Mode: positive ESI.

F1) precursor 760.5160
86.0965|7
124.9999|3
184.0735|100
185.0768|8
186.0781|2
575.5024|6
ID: Not annotated.

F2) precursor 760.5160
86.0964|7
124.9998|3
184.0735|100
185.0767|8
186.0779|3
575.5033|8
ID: No annotation.

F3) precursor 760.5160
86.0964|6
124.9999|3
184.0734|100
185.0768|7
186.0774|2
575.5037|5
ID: No annotation.

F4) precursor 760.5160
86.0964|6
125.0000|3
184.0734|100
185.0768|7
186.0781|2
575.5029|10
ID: No annotation.

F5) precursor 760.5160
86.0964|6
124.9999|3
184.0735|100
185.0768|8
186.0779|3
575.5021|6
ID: Unknown.

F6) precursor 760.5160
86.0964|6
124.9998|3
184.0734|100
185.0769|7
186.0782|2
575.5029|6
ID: Unknown.

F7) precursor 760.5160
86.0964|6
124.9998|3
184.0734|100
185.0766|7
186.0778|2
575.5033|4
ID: No annotation.

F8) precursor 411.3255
69.0699|35 C5H9+
83.0856|10 C6H11+
393.3156|19 C28H41O+ (H2O lost)
411.3258|100 C28H43O2+ precursor
ID: The ion is C28H43O2+. (p = 0.99).
Ranked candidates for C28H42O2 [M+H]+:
  CC(C)C(C)C=CC(C)C1CCC2=C3C(=O)C=C4CC(O)CCC4(C)C3CCC21C, p=9%
  CC(C)C(C)C=CC(C)C1CCC2(O)C3=CC(=O)C45CC4CCC5(C)C3CCC12C, p=5%
  none of these, p=86%

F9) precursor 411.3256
57.0699|18 C4H9+
69.0699|100 C5H9+
83.0855|29 C6H11+
93.0699|20 C7H9+
107.0856|19 C8H11+
393.3152|25 C28H41O+ (H2O lost)
411.3255|59 C28H43O2+ precursor
ID: The ion is C28H43O2+. (p = 0.99).

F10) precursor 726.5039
86.0965|7 C5H12N+
95.0857|2 C7H11+
146.9819|14 C2H5NaO4P+
521.4558|3 C33H61O4+
543.4386|9 C33H60NaO4+
667.4308|19 C35H65NaO8P+ (C3H9N lost)
726.5045|100 C38H74NNaO8P+ precursor
ID: [M+Na]+ of PC 30:1, C38H74NO8P. (p = 0.96).

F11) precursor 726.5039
86.0965|8 C5H12N+
146.9819|17 C2H5NaO4P+
543.4380|11 C33H60NaO4+
667.4307|22 C35H65NaO8P+ (C3H9N lost)
726.5041|100 C38H74NNaO8P+ precursor
ID: [M+Na]+ of PC 30:1, C38H74NO8P. (p = 0.95).

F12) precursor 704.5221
86.0965|6 C5H12N+
125.0001|3
184.0735|100 C5H15NO4P+
704.5227|79 C38H75NO8P+ precursor
ID: Level 3: PC 30:1 | C38H74NO8P | [M+H]+. Sum composition; the individual chains are not resolved.

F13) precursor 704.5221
86.0964|5 C5H12N+
124.9998|2
184.0735|100 C5H15NO4P+
704.5224|81 C38H75NO8P+ precursor
ID: Ion C38H75NO8P+, likely [M+H]+ of C38H74NO8P; structure open. (p = 0.97).

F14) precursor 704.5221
86.0964|7 C5H12N+
125.0000|3
184.0735|100 C5H15NO4P+
563.5031|8 C36H67O4+
704.5226|74 C38H75NO8P+ precursor
ID: The ion is C38H75NO8P+. Class: Glycerophospholipids. (p = 1.00).

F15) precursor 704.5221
86.0964|7 C5H12N+
124.9998|3
184.0734|100 C5H15NO4P+
563.4941|3
704.5221|75 C38H75NO8P+ precursor
ID: Ion C38H75NO8P+, likely [M+H]+ of C38H74NO8P; structure open. (p = 0.97).

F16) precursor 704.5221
86.0965|30 C5H12N+
125.0000|21 C2H6O4P+
184.0735|100 C5H15NO4P+
704.5229|12 C38H75NO8P+ precursor
ID: Fragments are those of a phosphatidylcholine. Mass fits PC 30:1, C38H74NO8P, as [M+H]+.

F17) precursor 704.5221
86.0965|35 C5H12N+
124.9999|23 C2H6O4P+
184.0735|100 C5H15NO4P+
563.5031|20 C36H67O4+
704.5222|13 C38H75NO8P+ precursor
ID: The ion is C38H75NO8P+. (p = 1.00).

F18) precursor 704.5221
86.0964|34 C5H12N+
124.9999|24 C2H6O4P+
184.0734|100 C5H15NO4P+
563.5032|12 C36H67O4+
704.5233|11 C38H75NO8P+ precursor
ID: The ion is C38H75NO8P+. (p = 1.00).
